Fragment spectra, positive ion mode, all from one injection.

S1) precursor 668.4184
71.049 53 C4H7O+
83.049 18 C5H7O+
85.028 81 C4H5O2+
111.044 19 C6H7O2+
129.055 32 C6H9O3+
135.116 16 C10H15+
147.065 50 C6H11O4+
153.127 34 C10H17O+
171.138 100 C10H19O2+
189.149 29 C10H21O3+
Interpretation: Ion C32H62NO13+, likely [M+NH4]+ of C32H58O13; structure open. tR 16.2 min.
Possible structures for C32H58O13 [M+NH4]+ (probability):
- Rha-Rha-C10-C10, CCCCCCCC(CC(=O)O)OC(=O)CC(CCCCCCC)OC1OC(C)C(O)C(O)C1OC1OC(C)C(O)C(O)C1O, p=33%
- CCCCCCCC(CC(=O)O)OC(=O)CC(CCCCCCC)OC1OC(C)C(O)C(OC2OC(C)C(O)C(O)C2O)C1O, p=6%
- not listed, p=61%

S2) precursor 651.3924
69.069 20 C5H9+
85.028 33 C4H5O2+
129.055 19 C6H9O3+
135.117 14 C10H15+
147.067 23
153.128 62 C10H17O+
171.138 100 C10H19O2+
189.149 17 C10H21O3+
239.091 16 C12H15O5+
293.123 16 C12H21O8+
Interpretation: Ion C32H59O13+, likely [M+H]+ of C32H58O13; structure open. tR 16.2 min.
Possible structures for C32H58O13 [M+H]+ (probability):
- Rha-Rha-C10-C10, CCCCCCCC(CC(=O)O)OC(=O)CC(CCCCCCC)OC1OC(C)C(O)C(O)C1OC1OC(C)C(O)C(O)C1O, p=20%
- CCCCCCCC(CC(=O)O)OC(=O)CC(CCCCCCC)OC1OC(C)C(O)C(OC2OC(C)C(O)C(O)C2O)C1O, p=5%
- not listed, p=75%

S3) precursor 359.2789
55.054 32 C4H7+
69.069 29 C5H9+
81.073 18
95.086 17 C7H11+
97.065 31 C6H9O+
111.117 13 C8H15+
135.117 74 C10H15+
153.128 100 C10H17O+
154.130 33
171.139 18 C10H19O2+
Interpretation: Ion C20H39O5+, likely [M+H]+ of C20H38O5; structure open. tR 16.2 min.
Possible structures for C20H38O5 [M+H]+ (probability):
- 10-(10-hydroxydecanoyloxy)decanoic acid, O=C(O)CCCCCCCCCOC(=O)CCCCCCCCCO (in silico), p=11%
- 3-(10-hydroxydecanoyloxy)decanoic acid, CCCCCCCC(CC(=O)O)OC(=O)CCCCCCCCCO, p=7%
- not listed, p=82%

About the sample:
Species: Pseudomonas aeruginosa
Instrument: timsTOF Pro
Run details: method: reversed-phase C18 LC-MS, ESI positive, timsTOF Pro; extract: methanol; material: bacterial cell pellet; strain: isolate ZG8038581181; time: grown to OD600 about 2; medium: LB medium
Study: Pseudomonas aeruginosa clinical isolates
Tags: Pseudomonas aeruginosa
MassIVE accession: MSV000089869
